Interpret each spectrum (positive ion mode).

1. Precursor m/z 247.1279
strong (>30%): 43.0536 [C3H7+] 44.0485 [C2H6N+] 46.0287 [CH4NO+] 70.0280 [C3H4NO+ (C7H15NO4 lost)] 74.0229 [C2H4NO2+ (C8H15NO3 lost)] 86.0963 [C5H12N+ (C5H7NO5 lost)] 100.0748 [C5H10NO+ (C5H9NO4 lost)]
medium (5-30%): 41.0392 [C3H5+] 43.0178 [C2H3O+]
Interpretation: C10H19N2O5+; most likely C10H18N2O5 as [M+H]+. No structure assigned. Class: Carboxylic acids and derivatives. Estimated probability 0.99. Retention time: 1.7 min.
Candidates for C10H18N2O5 [M+H]+, with the chance of each: beta-Aspartylleucine, CC(C)CC(NC(=O)CC(N)C(=O)O)C(=O)O 0.38; Leu-Asp, CC(C)CC(N)C(=O)NC(CC(=O)O)C(=O)O 0.04; none of these 0.58

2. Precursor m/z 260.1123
strong (>30%): 95.0491 [C6H7O+ (C5H11NO5 lost)] 112.0390 [C5H6NO2+ (C6H12O4 lost)] 113.0596 [C6H9O2+ (C5H9NO4 lost)]
medium (5-30%): 41.0374 [C3H5+] 43.0176 [C2H3O+] 57.0698 [C4H9+] 67.0541 [C5H7+ (C6H11NO6 lost)] 69.0339 [C4H5O+ (C7H13NO5 lost)] 71.0482 [C4H7O+ (C7H11NO5 lost)] 83.0482 [C5H7O+ (C6H11NO5 lost)] 85.0657 115.0385 [C5H7O3+ (C6H11NO3 lost)] 128.0700 [C6H10NO2+ (C5H8O4 lost)] 130.0500 [C5H8NO3+ (C6H10O3 lost)]
Interpretation: Ion formula probably C11H18NO6+. Estimated probability 0.73. Retention time: 1.7 min.

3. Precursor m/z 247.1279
strong (>30%): 86.0964 [C5H12N+ (C5H7NO5 lost)] 132.1018 [C6H14NO2+ (C4H5NO3 lost)] 201.1221 [C9H17N2O3+ (CH2O2 lost)] 247.1289 [C10H19N2O5+ (precursor)]
medium (5-30%): 44.0502 [C2H6N+] 70.0285 [C3H4NO+ (C7H15NO4 lost)] 74.0240 [C2H4NO2+ (C8H15NO3 lost)] 100.0755 [C5H10NO+ (C5H9NO4 lost)] 128.1038 129.0679 155.1192 183.1131 [C9H15N2O2+ (CH2O2 + H2O lost)] 230.0474
weak (<5%): 43.0193
Interpretation: C10H19N2O5+; most likely C10H18N2O5 as [M+H]+. No structure assigned. Estimated probability 0.97. Retention time: 1.7 min.
Candidates for C10H18N2O5 [M+H]+, with the chance of each: beta-Aspartylleucine, CC(C)CC(NC(=O)CC(N)C(=O)O)C(=O)O 0.43; Asp-Ile, CCC(C)C(NC(=O)C(N)CC(=O)O)C(=O)O 0.03; none of these 0.54

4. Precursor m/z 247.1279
strong (>30%): 43.0538 [C3H7+] 44.0490 [C2H6N+] 55.0550 [C4H7+ (C6H12N2O5 lost)] 74.0228 [C2H4NO2+ (C8H15NO3 lost)] 86.0963 [C5H12N+ (C5H7NO5 lost)] 100.0760 [C5H10NO+ (C5H9NO4 lost)]
medium (5-30%): 41.0374 [C3H5+] 42.0330 [C2H4N+] 45.0450 46.0278 [CH4NO+] 56.0493 [C3H6N+ (C7H13NO5 lost)] 56.9637 70.0282 [C3H4NO+ (C7H15NO4 lost)] 82.0655 [C5H8N+ (C5H11NO5 lost)] 102.0552 [C4H8NO2+ (C6H11NO3 lost)] 130.0672 143.0607 [C9H7N2+ (CH12O5 lost)] 179.0311
weak (<5%): 161.0734
Interpretation: C10H19N2O5+; most likely C10H18N2O5 as [M+H]+. No structure assigned. Estimated probability 0.94. Retention time: 1.7 min.
Candidates for C10H18N2O5 [M+H]+, with the chance of each: beta-Aspartylleucine, CC(C)CC(NC(=O)CC(N)C(=O)O)C(=O)O 0.38; Leu-Asp, CC(C)CC(N)C(=O)NC(CC(=O)O)C(=O)O 0.04; none of these 0.58

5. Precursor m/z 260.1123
strong (>30%): 113.0598 [C6H9O2+ (C5H9NO4 lost)] 130.0495 [C5H8NO3+ (C6H10O3 lost)]
medium (5-30%): 95.0495 [C6H7O+ (C5H11NO5 lost)] 112.0388 [C5H6NO2+ (C6H12O4 lost)] 128.0693 [C6H10NO2+ (C5H8O4 lost)] 148.0603 [C5H10NO4+ (C6H8O2 lost)] 242.1024 [C11H16NO5+ (H2O lost)] 260.1138 [C11H18NO6+ (precursor)]
weak (<5%): 67.0554 85.0637 [C5H9O+ (C6H9NO5 lost)]
Interpretation: C11H18NO6+; most likely C11H17NO6 as [M+H]+. No structure assigned. Estimated probability 0.81. Retention time: 1.8 min.

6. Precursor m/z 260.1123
strong (>30%): 95.0493 [C6H7O+ (C5H11NO5 lost)] 112.0384 [C5H6NO2+ (C6H12O4 lost)] 113.0597 [C6H9O2+ (C5H9NO4 lost)]
medium (5-30%): 41.0389 [C3H5+] 43.0180 [C2H3O+] 57.0701 [C4H9+] 67.0547 [C5H7+ (C6H11NO6 lost)] 69.0339 [C4H5O+ (C7H13NO5 lost)] 71.0484 [C4H7O+ (C7H11NO5 lost)] 83.0481 [C5H7O+ (C6H11NO5 lost)] 115.0386 [C5H7O3+ (C6H11NO3 lost)] 128.0717 130.0490 [C5H8NO3+ (C6H10O3 lost)]
weak (<5%): 147.1122 242.0995
Interpretation: Ion formula probably C11H18NO6+. Estimated probability 0.73. Retention time: 1.8 min.

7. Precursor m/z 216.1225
strong (>30%): 142.0494 [C6H8NO3+ (C4H10O lost)] 198.1111 [C10H16NO3+ (H2O lost)] 216.1225 [C10H18NO4+ (precursor)]
medium (5-30%): 71.0675 84.0442 [C4H6NO+ (C6H12O3 lost)] 86.0587 [C4H8NO+ (C6H10O3 lost)] 113.0595 [C6H9O2+ (C4H9NO2 lost)] 114.0557 130.0504 [C5H8NO3+ (C5H10O lost)] 157.0755 181.1027 184.0371
weak (<5%): 111.1145 172.0077
Interpretation: C10H18NO4+; most likely C10H17NO4 as [M+H]+. No structure assigned. Estimated probability 0.96. Retention time: 1.8 min.
Candidates for C10H17NO4 [M+H]+, with the chance of each: CC(C)(O)CCN1C(=O)CCC1C(=O)O 0.24; 1-(5-hydroxypentyl)-5-oxopyrrolidine-2-carboxylic acid, O=C(O)C1CCC(=O)N1CCCCCO 0.06; none of these 0.70

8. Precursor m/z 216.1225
strong (>30%): 68.0498 [C4H6N+ (C6H12O4 lost)] 84.0436 [C4H6NO+ (C6H12O3 lost)]
medium (5-30%): 41.0379 [C3H5+ (C7H13NO4 lost)] 41.0462 50.9816 86.0603 [C4H8NO+ (C6H10O3 lost)] 114.0539 [C5H8NO2+ (C5H10O2 lost)]
weak (<5%): 56.0494 [C3H6N+ (C7H12O4 lost)] 69.0734
Interpretation: C10H18NO4+; most likely C10H17NO4 as [M+H]+. No structure assigned. Class: Carboxylic acids and derivatives. Estimated probability 0.97. Retention time: 1.8 min.
Candidates for C10H17NO4 [M+H]+, with the chance of each: 1-(5-hydroxypentyl)-5-oxopyrrolidine-2-carboxylic acid, O=C(O)C1CCC(=O)N1CCCCCO 0.35; CC(C)(O)CCN1C(=O)CCC1C(=O)O 0.03; none of these 0.62

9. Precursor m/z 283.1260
strong (>30%): 182.0780 [C7H13NNaO3+ (C4H7NO2 lost)] 283.1255 [C11H20N2NaO5+ (precursor)]
medium (5-30%): 94.0620 [C4H9NNa+ (C7H11NO5 lost)] 98.0349 124.0349 126.0511 [C4H9NNaO2+ (C7H11NO3 lost)] 155.0374 164.0661 218.0397 223.1031 [C9H16N2NaO3+ (C2H4O2 lost)]
weak (<5%): 66.0320 [C2H5NNa+] 108.0411 [C4H7NNaO+ (C7H13NO4 lost)] 184.0579 [C6H11NNaO4+ (C5H9NO lost)] 197.0870
Interpretation: C11H20N2NaO5+; most likely C11H20N2O5 as [M+Na]+. No structure assigned. Estimated probability 0.99. Retention time: 1.9 min.

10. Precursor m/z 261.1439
strong (>30%): 100.0755 [C5H10NO+ (C6H11NO4 lost)]
medium (5-30%): 142.0859 [C7H12NO2+ (C4H9NO3 lost)] 261.1430 [C11H21N2O5+ (precursor)]
weak (<5%): 120.0656 [C4H10NO3+ (C7H11NO2 lost)]
Interpretation: C11H21N2O5+; most likely C11H20N2O5 as [M+H]+. No structure assigned. Estimated probability 0.97. Retention time: 1.9 min.
Candidates for C11H20N2O5 [M+H]+, with the chance of each: CC(=O)NCCCCC(=O)NC(C(=O)O)C(C)O (in silico) 0.21; none of these 0.79

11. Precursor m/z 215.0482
strong (>30%): 169.0607 [C7H9N2O3+ (CH2S lost)]
medium (5-30%): 125.0708 [C6H9N2O+ (C2H2O2S lost)] 215.0474 [C8H11N2O3S+ (precursor)]
Interpretation: Ion formula probably C8H11N2O3S+. Estimated probability 0.80. Retention time: 1.9 min.

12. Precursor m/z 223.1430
strong (>30%): 223.1428 [C12H19N2O2+ (precursor)]
medium (5-30%): 78.0334 [C5H4N+ (C7H15NO2 lost)] 116.0704 [C5H10NO2+ (C7H9N lost)] 120.0802 [C8H10N+ (C4H9NO2 lost)] 150.0898 180.1009 [C10H14NO2+ (C2H5N lost)] 206.1178 [C12H16NO2+ (NH3 lost)]
weak (<5%): 56.0469 87.0448 [C4H7O2+ (C8H12N2 lost)] 94.0653 [C6H8N+ (C6H11NO2 lost)] 96.0805 [C6H10N+ (C6H9NO2 lost)] 98.0589 [C5H8NO+ (C7H11NO lost)] 122.0969 [C8H12N+ (C4H7NO2 lost)] 142.0836 186.0867 205.1311
Interpretation: The ion is C12H19N2O2+. Estimated probability 0.99. Retention time: 2.0 min.

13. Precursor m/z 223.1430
strong (>30%): 94.0650 [C6H8N+ (C6H11NO2 lost)]
medium (5-30%): 42.0328 [C2H4N+ (C10H15NO2 lost)] 45.0333 [C2H5O+ (C10H14N2O lost)] 53.0375 [C4H5+ (C8H14N2O2 lost)] 68.0485 [C4H6N+ (C8H13NO2 lost)] 69.0326 [C4H5O+ (C8H14N2O lost)] 77.0381 [C6H5+ (C6H14N2O2 lost)] 78.0333 [C5H4N+ (C7H15NO2 lost)] 79.0533 [C6H7+ (C6H12N2O2 lost)] 93.0559 96.0435 [C5H6NO+ (C7H13NO lost)] 96.0805 [C6H10N+ (C6H9NO2 lost)] 105.0588 120.0776 122.0845 124.0730 137.1055 149.1022
weak (<5%): 70.0646 [C4H8N+ (C8H11NO2 lost)]
Interpretation: The ion is C12H19N2O2+. Estimated probability 0.99. Retention time: 2.0 min.

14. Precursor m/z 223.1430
strong (>30%): 223.1437 [C12H19N2O2+ (precursor)]
medium (5-30%): 94.0652 [C6H8N+ (C6H11NO2 lost)] 96.0806 [C6H10N+ (C6H9NO2 lost)] 98.0592 [C5H8NO+ (C7H11NO lost)] 116.0703 [C5H10NO2+ (C7H9N lost)] 120.0807 [C8H10N+ (C4H9NO2 lost)] 137.1058 180.1007 [C10H14NO2+ (C2H5N lost)] 206.1178 [C12H16NO2+ (NH3 lost)]
weak (<5%): 87.0451 124.0754 [C7H10NO+ (C5H9NO lost)] 136.1074 142.0865 [C7H12NO2+ (C5H7N lost)] 150.0919 [C9H12NO+ (C3H7NO lost)] 168.1008 [C9H14NO2+ (C3H5N lost)] 177.0971 179.1235 180.9832 203.0624 207.1259
Interpretation: The ion is C12H19N2O2+. Estimated probability 0.99. Retention time: 2.0 min.

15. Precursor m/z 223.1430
strong (>30%): 94.0652 [C6H8N+ (C6H11NO2 lost)] 98.0593 [C5H8NO+ (C7H11NO lost)] 116.0696 [C5H10NO2+ (C7H9N lost)] 120.0808 [C8H10N+ (C4H9NO2 lost)] 124.0756 [C7H10NO+ (C5H9NO lost)]
medium (5-30%): 45.0332 [C2H5O+ (C10H14N2O lost)] 53.0398 56.0486 [C3H6N+ (C9H13NO2 lost)] 70.0632 80.0489 [C5H6N+ (C7H13NO2 lost)] 84.9614 85.0278 [C4H5O2+ (C8H14N2 lost)] 87.0434 [C4H7O2+ (C8H12N2 lost)] 89.0587 93.0723 122.0968 [C8H12N+ (C4H7NO2 lost)] 137.1057 142.0863 [C7H12NO2+ (C5H7N lost)] 147.0650 150.0902 [C9H12NO+ (C3H7NO lost)] 188.1105
weak (<5%): 134.0986
Interpretation: The ion is C12H19N2O2+. Estimated probability 0.96. Retention time: 2.0 min.

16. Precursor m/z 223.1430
strong (>30%): 78.0335 [C5H4N+ (C7H15NO2 lost)] 94.0651 [C6H8N+ (C6H11NO2 lost)]
medium (5-30%): 41.0373 43.0176 [C2H3O+ (C10H16N2O lost)] 53.0379 [C4H5+ (C8H14N2O2 lost)] 56.0491 [C3H6N+ (C9H13NO2 lost)] 67.0530 [C5H7+ (C7H12N2O2 lost)] 68.0494 [C4H6N+ (C8H13NO2 lost)] 69.0336 [C4H5O+ (C8H14N2O lost)] 69.0701 [C5H9+ (C7H10N2O2 lost)] 70.0653 [C4H8N+ (C8H11NO2 lost)] 91.0536 [C7H7+ (C5H12N2O2 lost)] 96.0804 [C6H10N+ (C6H9NO2 lost)] 105.0585 120.0813 [C8H10N+ (C4H9NO2 lost)] 122.0930 144.0816
weak (<5%): 81.0573 134.0945
Interpretation: The ion is C12H19N2O2+. Estimated probability 0.99. Retention time: 2.0 min.

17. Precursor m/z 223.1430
strong (>30%): 94.0653 [C6H8N+ (C6H11NO2 lost)] 98.0594 [C5H8NO+ (C7H11NO lost)] 120.0813 [C8H10N+ (C4H9NO2 lost)] 142.0867 [C7H12NO2+ (C5H7N lost)] 223.1426 [C12H19N2O2+ (precursor)]
medium (5-30%): 85.0277 [C4H5O2+ (C8H14N2 lost)] 91.0561 107.0733 [C7H9N+•] 116.0725 122.0969 [C8H12N+ (C4H7NO2 lost)] 122.9961 124.0753 [C7H10NO+ (C5H9NO lost)] 132.0805 [C9H10N+ (C3H9NO2 lost)] 136.0744 [C8H10NO+ (C4H9NO lost)] 137.1060 [C8H13N2+ (C4H6O2 lost)] 179.1558 180.0995 205.1160
weak (<5%): 206.1132
Interpretation: The ion is C12H19N2O2+. Estimated probability 0.96. Retention time: 2.0 min.

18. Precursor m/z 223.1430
strong (>30%): 94.0651 [C6H8N+ (C6H11NO2 lost)] 107.0733 [C7H9N+•]
medium (5-30%): 41.0376 [C3H5+ (C9H14N2O2 lost)] 53.0375 [C4H5+ (C8H14N2O2 lost)] 65.0380 [C5H5+ (C7H14N2O2 lost)] 68.0494 [C4H6N+ (C8H13NO2 lost)] 78.0333 [C5H4N+ (C7H15NO2 lost)] 80.0488 [C5H6N+ (C7H13NO2 lost)] 81.0571 82.0663 84.0433 [C4H6NO+ (C8H13NO lost)] 91.0528 93.0594 95.0702 96.0403 103.0536 [C8H7+ (C4H12N2O2 lost)] 104.0620 106.0636 120.0777 122.0847 149.1049 150.0912 [C9H12NO+ (C3H7NO lost)]
Interpretation: The ion is C12H19N2O2+. Estimated probability 0.99. Retention time: 2.0 min.

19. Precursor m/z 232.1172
strong (>30%): 102.0552 [C4H8NO2+ (C6H10O3 lost)] 113.0595 [C6H9O2+ (C4H9NO3 lost)] 120.0657 [C4H10NO3+ (C6H8O2 lost)]
medium (5-30%): 56.0472 71.0494 [C4H7O+ (C6H11NO4 lost)] 85.0642 [C5H9O+ (C5H9NO4 lost)] 95.0499 [C6H7O+ (C4H11NO4 lost)] 175.0505 232.1194 [C10H18NO5+ (precursor)]
weak (<5%): 67.0523
Interpretation: C10H18NO5+; most likely C10H17NO5 as [M+H]+. No structure assigned. Estimated probability 0.94. Retention time: 2.1 min.
Candidates for C10H17NO5 [M+H]+, with the chance of each: CC(=CC(=O)N(O)CCCC(=O)O)CCO (in silico) 0.21; none of these 0.79

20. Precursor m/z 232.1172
strong (>30%): 43.0178 [C2H3O+ (C8H15NO4 lost)] 45.0333 [C2H5O+ (C8H13NO4 lost)] 56.0496 [C3H6N+ (C7H12O5 lost)] 57.0700 [C4H9+ (C6H9NO5 lost)] 65.0384 [C5H5+ (C5H13NO5 lost)] 67.0533 [C5H7+ (C5H11NO5 lost)] 71.0488 [C4H7O+ (C6H11NO4 lost)]
medium (5-30%): 41.0383 [C3H5+ (C7H13NO5 lost)] 55.0522 57.0315 64.9688 66.0320 69.0337 [C4H5O+ (C6H13NO4 lost)] 81.0687 [C6H9+ (C4H9NO5 lost)] 85.0508 85.0634 106.0636 113.0592 [C6H9O2+ (C4H9NO3 lost)]
weak (<5%): 86.0950
Interpretation: C10H18NO5+; most likely C10H17NO5 as [M+H]+. No structure assigned. Estimated probability 0.94. Retention time: 2.1 min.
Candidates for C10H17NO5 [M+H]+, with the chance of each: CC(=CC(=O)N(O)CCCC(=O)O)CCO (in silico) 0.15; none of these 0.85

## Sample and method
Sample origin: Penicillium atrosanguineum
Instrument: 6545 Q-TOF LC/MS
Preparation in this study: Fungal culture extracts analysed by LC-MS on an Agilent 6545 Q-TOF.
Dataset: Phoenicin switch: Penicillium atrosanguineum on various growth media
